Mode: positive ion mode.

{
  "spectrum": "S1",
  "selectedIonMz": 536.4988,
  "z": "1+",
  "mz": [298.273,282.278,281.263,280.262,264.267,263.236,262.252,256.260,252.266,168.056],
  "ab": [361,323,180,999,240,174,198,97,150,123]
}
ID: Ion C34H66NO3+, likely [M+H]+ of C34H65NO3; structure open. Confidence 0.93. tR 9.8 min.
Assigned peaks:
  m/z 252.266 C17H34N+
  m/z 256.260 C16H34NO+
  m/z 262.252 C18H32N+
  m/z 263.236 C18H31O+
  m/z 264.267 C18H34N+
  m/z 280.262 C18H34NO+
  m/z 282.278 C18H36NO+
  m/z 298.273 C18H36NO2+

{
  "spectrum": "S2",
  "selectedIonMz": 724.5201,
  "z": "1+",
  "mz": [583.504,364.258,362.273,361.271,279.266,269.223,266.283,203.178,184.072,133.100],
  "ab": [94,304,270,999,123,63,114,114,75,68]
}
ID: The ion is C41H75NO7P+. Class: Glycerophospholipids. Confidence 1.00. tR 9.7 min.
Assigned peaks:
  m/z 133.100 C10H13+
  m/z 184.072 C5H15NO4P+
  m/z 203.178 C15H23+
  m/z 266.283 C18H36N+
  m/z 279.266 C19H35O+
  m/z 361.271 C23H37O3+
  m/z 364.258 C18H39NO4P+

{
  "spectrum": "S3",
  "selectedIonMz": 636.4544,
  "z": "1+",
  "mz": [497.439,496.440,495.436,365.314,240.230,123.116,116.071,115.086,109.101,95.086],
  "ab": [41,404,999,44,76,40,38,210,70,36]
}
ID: The ion is C33H67NO8P+. Confidence 1.00. tR 9.6 min.
Assigned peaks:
  m/z 109.101 C8H13+
  m/z 240.230 C15H30NO+
  m/z 365.314 C20H46O3P+

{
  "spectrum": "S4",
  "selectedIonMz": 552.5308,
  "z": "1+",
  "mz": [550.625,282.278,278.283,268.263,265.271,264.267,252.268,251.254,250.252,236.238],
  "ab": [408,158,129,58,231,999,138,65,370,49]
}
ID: Ion C35H70NO3+, likely [M+H]+ of C35H69NO3; structure open. Confidence 1.00. tR 11.1 min.
Assigned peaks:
  m/z 236.238 C16H30N+
  m/z 250.252 C17H32N+
  m/z 252.268 C17H34N+
  m/z 264.267 C18H34N+
  m/z 268.263 C17H34NO+
  m/z 278.283 C19H36N+
  m/z 282.278 C18H36NO+

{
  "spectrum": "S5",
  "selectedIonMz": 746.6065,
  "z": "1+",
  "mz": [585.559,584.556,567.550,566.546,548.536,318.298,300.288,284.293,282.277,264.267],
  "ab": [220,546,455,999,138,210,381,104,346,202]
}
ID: Ion C42H84NO9+, likely [M+H]+ of C42H83NO9; structure open. Class: Fatty Acyls. Confidence 0.98. tR 10.0 min.
Assigned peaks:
  m/z 264.267 C18H34N+
  m/z 282.277 C18H36NO+
  m/z 284.293 C18H38NO+
  m/z 300.288 C18H38NO2+
  m/z 318.298 C18H40NO3+
  m/z 548.536 C36H70NO2+
  m/z 566.546 C36H72NO3+
  m/z 584.556 C36H74NO4+

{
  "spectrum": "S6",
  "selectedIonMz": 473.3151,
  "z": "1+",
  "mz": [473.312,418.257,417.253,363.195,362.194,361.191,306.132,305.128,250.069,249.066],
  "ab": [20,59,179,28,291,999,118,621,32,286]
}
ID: Ion C29H46O3P+, likely [M+H]+ of C29H45O3P; structure open. Confidence 0.94. tR 9.2 min.
Assigned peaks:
  m/z 249.066 C13H14O3P+
  m/z 305.128 C17H22O3P+
  m/z 361.191 C21H30O3P+
  m/z 417.253 C25H38O3P+ (loss of C4H8)
Ranked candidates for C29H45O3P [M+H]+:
  CC(C)(C)c1ccc(OP(C)(=O)Oc2ccc(C(C)(C)C)cc2C(C)(C)C)c(C(C)(C)C)c1 25%
  bis(2,4-ditert-butylphenyl) methyl phosphite, COP(Oc1ccc(C(C)(C)C)cc1C(C)(C)C)Oc1ccc(C(C)(C)C)cc1C(C)(C)C 14%
  Cc1cc(C(C)(C)C)c(OP(O)Oc2ccc(C(C)(C)C)cc2C(C)(C)C)c(C(C)(C)C)c1 11%
  other 50%

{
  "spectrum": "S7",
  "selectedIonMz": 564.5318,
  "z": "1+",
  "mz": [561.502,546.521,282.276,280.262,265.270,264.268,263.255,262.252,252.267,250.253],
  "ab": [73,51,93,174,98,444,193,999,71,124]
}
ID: Ion C36H70NO3+, likely [M+H]+ of C36H69NO3; structure open. Class: Sphingolipids. Confidence 0.99. tR 10.8 min.
Assigned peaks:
  m/z 250.253 C17H32N+
  m/z 252.267 C17H34N+
  m/z 262.252 C18H32N+
  m/z 264.268 C18H34N+
  m/z 280.262 C18H34NO+
  m/z 282.276 C18H36NO+
  m/z 546.521 C36H68NO2+ (loss of H2O)

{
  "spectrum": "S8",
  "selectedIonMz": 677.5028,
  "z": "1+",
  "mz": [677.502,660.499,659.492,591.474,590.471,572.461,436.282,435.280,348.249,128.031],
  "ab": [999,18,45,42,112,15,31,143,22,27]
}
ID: Ion C37H70N2NaO7+, likely [M+Na]+ of C37H70N2O7; structure open. Class: Carboxylic acids and derivatives. Confidence 0.99. tR 10.2 min.
Assigned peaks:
  m/z 128.031 C3H7NNaO3+
  m/z 435.280 C22H40N2NaO5+
  m/z 659.492 C37H68N2NaO6+ (loss of H2O)
  m/z 677.502 precursor
Ranked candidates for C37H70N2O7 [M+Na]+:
  CC(C)CCCCCCCCCCCC(=O)OC(CCCCCCCCCCCC(C)C)CC(=O)NCC(=O)NC(CO)C(=O)O 48%
  NAGlySer 15:0/17:0, CCCCCCCCCCCCCCC(=O)OC(CCCCCCCC)CCCCCCCC(=O)NCC(=O)NC(CO)C(=O)O 7%
  CCCC(C)CCCCCCCCCC(CC(=O)NCC(=O)NC(CO)C(=O)O)OC(=O)CCCCCCCCCCCC(C)C 5%
  other 40%

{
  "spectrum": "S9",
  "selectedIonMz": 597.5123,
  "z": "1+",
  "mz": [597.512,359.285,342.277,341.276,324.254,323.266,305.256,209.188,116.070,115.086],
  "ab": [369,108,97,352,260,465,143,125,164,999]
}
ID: Ion C35H69N2O5+, likely [M+H]+ of C35H68N2O5; structure open. Class: Carboxylic acids and derivatives. Confidence 0.99. tR 8.8 min.
Assigned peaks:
  m/z 115.086 C5H11N2O+
  m/z 116.070 C5H10NO2+
  m/z 209.188 C14H25O+
  m/z 323.266 C19H35N2O2+
  m/z 324.254 C19H34NO3+
  m/z 341.276 C19H37N2O3+
Ranked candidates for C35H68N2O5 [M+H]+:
  CCCCCCCCCCCCCCCC(=O)OC(CCCCCCCCCCC)CC(=O)NC(CCCN)C(=O)O (in silico) 19%
  CCCCCCCCCCCCCCCC(=O)OC(CCCCCC)CCCCCCC(=O)NC(CCCN)C(=O)O 4%
  CCCCCCCCCCCCCCCC(=O)NCCCC(NC(=O)CC(O)CCCCCCCCCCC)C(=O)O (in silico) 3%
  other 74%

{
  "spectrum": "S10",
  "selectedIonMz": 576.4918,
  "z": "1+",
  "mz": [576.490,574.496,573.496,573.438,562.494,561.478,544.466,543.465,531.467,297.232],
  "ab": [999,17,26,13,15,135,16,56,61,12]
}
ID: Lipid Cer 34:1;O3 (C34H67NO4, [M+Na]+); chains and positions are not fixed. Another ion of the same compound would help confirm this. Confidence 0.92. tR 10.4 min.

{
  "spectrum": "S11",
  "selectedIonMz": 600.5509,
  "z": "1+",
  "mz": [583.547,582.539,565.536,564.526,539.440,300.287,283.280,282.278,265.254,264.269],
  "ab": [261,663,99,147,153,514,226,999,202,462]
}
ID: Ion C36H74NO5+, likely [M+H]+ of C36H73NO5; structure open. Confidence 0.96. tR 10.6 min.
Assigned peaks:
  m/z 264.269 C18H34N+
  m/z 265.254 C18H33O+
  m/z 282.278 C18H36NO+
  m/z 300.287 C18H38NO2+
  m/z 582.539 C36H72NO4+ (loss of H2O)

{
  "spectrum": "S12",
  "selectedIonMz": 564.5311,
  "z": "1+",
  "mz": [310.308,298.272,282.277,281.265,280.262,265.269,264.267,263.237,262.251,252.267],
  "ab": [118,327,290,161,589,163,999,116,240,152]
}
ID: Ion C36H70NO3+, likely [M+H]+ of C36H69NO3; structure open. Confidence 0.91. tR 10.3 min.
Assigned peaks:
  m/z 252.267 C17H34N+
  m/z 262.251 C18H32N+
  m/z 263.237 C18H31O+
  m/z 264.267 C18H34N+
  m/z 280.262 C18H34NO+
  m/z 282.277 C18H36NO+
  m/z 298.272 C18H36NO2+
  m/z 310.308 C20H40NO+

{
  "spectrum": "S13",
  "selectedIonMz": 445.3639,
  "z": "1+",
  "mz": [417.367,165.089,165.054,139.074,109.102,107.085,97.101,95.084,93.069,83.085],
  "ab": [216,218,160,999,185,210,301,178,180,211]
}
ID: The ion is C29H49O3+. Confidence 0.98. tR 9.6 min.
Assigned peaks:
  m/z 83.085 C6H11+
  m/z 93.069 C7H9+
  m/z 95.084 C7H11+
  m/z 97.101 C7H13+
  m/z 107.085 C8H11+
  m/z 109.102 C8H13+
  m/z 139.074 C8H11O2+
  m/z 165.054 C9H9O3+
  m/z 165.089 C10H13O2+
Ranked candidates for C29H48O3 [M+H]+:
  Cc1c(C)c2c(c(C=O)c1O)CCC(C)(CCCC(C)CCCC(C)CCCC(C)C)O2 8%
  CC(=CCC1=C(C)C(=O)C2(C)OC2(C)C1=O)CCCC(C)CCCC(C)CCCC(C)C 4%
  other 88%

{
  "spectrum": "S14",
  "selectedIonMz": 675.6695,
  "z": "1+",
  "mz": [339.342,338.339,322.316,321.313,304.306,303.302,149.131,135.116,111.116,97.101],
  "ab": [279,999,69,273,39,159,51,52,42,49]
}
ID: The ion is C44H87N2O2+. Confidence 1.00. tR 9.2 min.
Assigned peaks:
  m/z 97.101 C7H13+
  m/z 111.116 C8H15+
  m/z 135.116 C10H15+
  m/z 149.131 C11H17+
  m/z 321.313 C22H41O+
  m/z 338.339 C22H44NO+

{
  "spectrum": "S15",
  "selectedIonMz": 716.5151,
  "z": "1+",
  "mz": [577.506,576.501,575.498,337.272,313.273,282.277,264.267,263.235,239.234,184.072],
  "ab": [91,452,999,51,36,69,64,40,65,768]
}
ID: The ion is C39H75NO8P+. Confidence 1.00. tR 9.6 min.
Assigned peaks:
  m/z 184.072 C5H15NO4P+
  m/z 239.234 C16H31O+
  m/z 263.235 C18H31O+
  m/z 264.267 C18H34N+
  m/z 282.277 C18H36NO+
  m/z 337.272 C21H37O3+

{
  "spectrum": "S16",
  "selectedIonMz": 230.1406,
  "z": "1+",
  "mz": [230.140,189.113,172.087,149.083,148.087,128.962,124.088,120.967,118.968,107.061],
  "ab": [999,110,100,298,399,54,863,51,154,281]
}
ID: The ion is C12H16N5+. Confidence 1.00. tR 12.2 min.
Assigned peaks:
  m/z 107.061 C6H7N2+
  m/z 124.088 C6H10N3+
  m/z 148.087 C8H10N3+ (loss of C4H6N2)
  m/z 149.083 C7H9N4+ (loss of C5H7N)
  m/z 172.087 C10H10N3+ (loss of C2H6N2)
  m/z 189.113 C10H13N4+ (loss of C2H3N)
  m/z 230.140 precursor

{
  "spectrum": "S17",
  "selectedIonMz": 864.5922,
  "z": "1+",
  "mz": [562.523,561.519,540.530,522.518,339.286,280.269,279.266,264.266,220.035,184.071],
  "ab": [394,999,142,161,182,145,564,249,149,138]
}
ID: Ion C45H87NO12P+, likely [M+H]+ of C45H86NO12P; structure open. Confidence 0.91. tR 9.7 min.
Assigned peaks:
  m/z 184.071 C5H15NO4P+
  m/z 220.035 C7H11NO5P+
  m/z 264.266 C18H34N+
  m/z 279.266 C19H35O+
  m/z 339.286 C21H39O3+
Ranked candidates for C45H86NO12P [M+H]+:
  CCCCCCCCC=CCCCCCCCC(=O)OC(COC=CCCCCCCCCCCCCCC)COP(=O)(O)OCCNCC1(O)OCC(O)C(O)C1O (in silico) 19%
  CCCCCCCCC=CCCCCCCCCC(=O)OC(COC=CCCCCCCCCCCCCC)COP(=O)(O)OCCNCC1(O)OCC(O)C(O)C1O (in silico) 3%
  other 78%

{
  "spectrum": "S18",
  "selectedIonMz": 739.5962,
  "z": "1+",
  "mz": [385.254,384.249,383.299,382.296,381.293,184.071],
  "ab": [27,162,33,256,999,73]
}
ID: The ion is C42H84NaO8+. Confidence 0.96. tR 8.5 min.
Assigned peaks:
  m/z 381.293 C21H42NaO4+

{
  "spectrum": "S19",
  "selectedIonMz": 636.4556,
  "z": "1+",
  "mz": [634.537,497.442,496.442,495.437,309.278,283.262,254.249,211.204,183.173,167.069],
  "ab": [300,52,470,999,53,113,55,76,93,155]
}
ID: The ion is C33H67NO8P+. Confidence 1.00. tR 10.2 min.
Assigned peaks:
  m/z 167.069 C9H11O3+
  m/z 183.173 C12H23O+
  m/z 211.204 C14H27O+
  m/z 254.249 C16H32NO+
  m/z 283.262 C18H35O2+
  m/z 309.278 C20H37O2+
  m/z 495.437 C31H59O4+

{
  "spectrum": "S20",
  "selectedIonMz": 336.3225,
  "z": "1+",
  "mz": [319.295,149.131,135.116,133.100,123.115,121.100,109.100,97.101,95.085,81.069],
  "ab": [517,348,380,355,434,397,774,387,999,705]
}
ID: Ion C22H42NO+, likely [M+H]+ of C22H41NO; structure open. Confidence 0.93. tR 8.8 min.
Assigned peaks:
  m/z 81.069 C6H9+
  m/z 95.085 C7H11+
  m/z 97.101 C7H13+
  m/z 109.100 C8H13+
  m/z 121.100 C9H13+
  m/z 133.100 C10H13+
  m/z 135.116 C10H15+
  m/z 149.131 C11H17+

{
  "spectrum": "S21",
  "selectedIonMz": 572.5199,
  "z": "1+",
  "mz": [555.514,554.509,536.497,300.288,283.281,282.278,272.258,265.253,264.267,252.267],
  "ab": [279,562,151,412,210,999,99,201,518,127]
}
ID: Ion C34H70NO5+, likely [M+H]+ of C34H69NO5; structure open. Confidence 0.99. tR 10.0 min.
Assigned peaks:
  m/z 252.267 C17H34N+
  m/z 264.267 C18H34N+
  m/z 265.253 C18H33O+
  m/z 272.258 C16H34NO2+
  m/z 282.278 C18H36NO+
  m/z 300.288 C18H38NO2+
  m/z 536.497 C34H66NO3+ (loss of 2 H2O)
  m/z 554.509 C34H68NO4+ (loss of H2O)

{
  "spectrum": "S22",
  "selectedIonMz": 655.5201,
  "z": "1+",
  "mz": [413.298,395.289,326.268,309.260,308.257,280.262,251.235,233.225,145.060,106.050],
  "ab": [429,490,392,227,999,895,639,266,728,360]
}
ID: Ion C37H71N2O7+, likely [M+H]+ of C37H70N2O7; structure open. Confidence 1.00. tR 10.2 min.
Assigned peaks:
  m/z 106.050 C3H8NO3+
  m/z 145.060 C5H9N2O3+
  m/z 233.225 C17H29+
  m/z 251.235 C17H31O+
  m/z 280.262 C18H34NO+
  m/z 308.257 C19H34NO2+
  m/z 326.268 C19H36NO3+
  m/z 395.289 C22H39N2O4+
  m/z 413.298 C22H41N2O5+
Ranked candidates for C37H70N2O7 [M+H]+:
  CC(C)CCCCCCCCCCCC(=O)OC(CCCCCCCCCCCC(C)C)CC(=O)NCC(=O)NC(CO)C(=O)O 49%
  NAGlySer 15:0/17:0, CCCCCCCCCCCCCCC(=O)OC(CCCCCCCC)CCCCCCCC(=O)NCC(=O)NC(CO)C(=O)O 5%
  other 46%

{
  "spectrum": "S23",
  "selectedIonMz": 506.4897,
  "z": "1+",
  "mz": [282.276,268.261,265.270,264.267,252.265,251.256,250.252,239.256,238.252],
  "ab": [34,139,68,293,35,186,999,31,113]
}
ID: Ion C33H64NO2+, likely [M+H-H2O]+ of C33H65NO3; structure open. Confidence 1.00. tR 10.4 min.
Assigned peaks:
  m/z 238.252 C16H32N+
  m/z 250.252 C17H32N+
  m/z 264.267 C18H34N+
  m/z 268.261 C17H34NO+

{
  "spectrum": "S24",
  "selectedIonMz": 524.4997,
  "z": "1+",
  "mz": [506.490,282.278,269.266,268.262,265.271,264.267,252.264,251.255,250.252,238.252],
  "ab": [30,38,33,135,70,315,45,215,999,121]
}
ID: Ion C33H66NO3+, likely [M+H]+ of C33H65NO3; structure open. Class: Sphingolipids. Confidence 1.00. tR 10.4 min.
Assigned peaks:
  m/z 238.252 C16H32N+
  m/z 250.252 C17H32N+
  m/z 264.267 C18H34N+
  m/z 268.262 C17H34NO+

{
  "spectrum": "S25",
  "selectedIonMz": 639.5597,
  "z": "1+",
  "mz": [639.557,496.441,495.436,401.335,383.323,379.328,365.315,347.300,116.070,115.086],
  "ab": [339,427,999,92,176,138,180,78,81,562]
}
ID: Ion C38H75N2O5+, likely [M+H]+ of C38H74N2O5; structure open. Confidence 0.94. tR 9.6 min.
Assigned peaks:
  m/z 115.086 C5H11N2O+
  m/z 116.070 C5H10NO2+
  m/z 365.315 C22H41N2O2+
  m/z 379.328 C23H43N2O2+
  m/z 383.323 C22H43N2O3+
  m/z 401.335 C22H45N2O4+
  m/z 495.436 C31H59O4+
Ranked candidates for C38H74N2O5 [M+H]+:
  CCCCCCCCCCCCCCCC(=O)OC(CCCCCCCCCCCCCC)CC(=O)NC(CCCN)C(=O)O 18%
  other 82%

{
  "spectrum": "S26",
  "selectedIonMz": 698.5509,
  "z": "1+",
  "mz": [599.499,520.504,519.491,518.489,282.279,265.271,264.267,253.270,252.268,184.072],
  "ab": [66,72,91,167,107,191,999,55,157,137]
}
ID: Ion C40H76NO8+, likely [M+H]+ of C40H75NO8; structure open. Confidence 0.95. tR 9.7 min.
Assigned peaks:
  m/z 252.268 C17H34N+
  m/z 264.267 C18H34N+
  m/z 282.279 C18H36NO+
  m/z 518.489 C34H64NO2+
  m/z 519.491 C38H63+
  m/z 520.504 C34H66NO2+
  m/z 599.499 C39H67O4+ (loss of CH9NO4)

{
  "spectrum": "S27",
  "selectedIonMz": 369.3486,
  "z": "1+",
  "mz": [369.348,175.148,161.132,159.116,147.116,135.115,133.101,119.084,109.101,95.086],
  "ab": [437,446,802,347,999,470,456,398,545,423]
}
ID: The ion is C27H45+. Confidence 1.00. tR 8.9 min.
Assigned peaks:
  m/z 95.086 C7H11+
  m/z 109.101 C8H13+
  m/z 119.084 C9H11+
  m/z 133.101 C10H13+
  m/z 135.115 C10H15+
  m/z 147.116 C11H15+
  m/z 159.116 C12H15+
  m/z 161.132 C12H17+
  m/z 175.148 C13H19+
  m/z 369.348 precursor
Ranked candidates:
  Cholesterol, CC(C)CCCC(C)C1CCC2C3CC=C4CC(O)CCC4(C)C3CCC12C as [M+H-H2O]+ 13%
  5-beta-cholestan-3-beta,6-beta-diol, CC(C)CCCC(C)C1CCC2C3CC(O)C4CC(O)CCC4(C)C3CCC12C as [M+H-2H2O]+ 6%
  CCCCCCC(C)C1CCC2C3CC=C4CC(O)CCC4(C)C3CCC12C as [M+H-H2O]+ 6%
  CC(C)CCCC(C)C1CCC2C3CCC4CC(O)CC(O)C4(C)C3CCC12C as [M+H-2H2O]+ 5%
  other 70%

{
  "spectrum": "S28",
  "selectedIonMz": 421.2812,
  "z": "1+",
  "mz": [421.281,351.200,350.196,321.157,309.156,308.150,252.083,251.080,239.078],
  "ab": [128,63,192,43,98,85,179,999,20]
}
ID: Ion C27H37N2O2+, likely [M+H]+ of C27H36N2O2; structure open. Class: Anthracenes. Confidence 1.00. tR 9.6 min.
Assigned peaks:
  m/z 251.080 C15H11N2O2+
  m/z 309.156 C19H21N2O2+
  m/z 321.157 C20H21N2O2+
  m/z 421.281 precursor
Ranked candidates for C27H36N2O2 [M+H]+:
  1-(2-ethylhexylamino)-4-(pentylamino)anthracene-9,10-dione, CCCCCNc1ccc(NCC(CC)CCCC)c2c1C(=O)c1ccccc1C2=O 10%
  CCCCCCCCNc1ccc(NCCCCC)c2c1C(=O)c1ccccc1C2=O (in silico) 9%
  CCCCC(CC)CNc1ccc(NCCC(C)C)c2c1C(=O)c1ccccc1C2=O 9%
  other 72%

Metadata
Organism or sample type: Homo sapiens
Acquired on: maXis
Sample: material: saliva; time: time point 2; extract: methanol; treatment: after tooth brushing
Study: SEED - Saliva Metabolomics
Tags: SEED, Saliva
Accession: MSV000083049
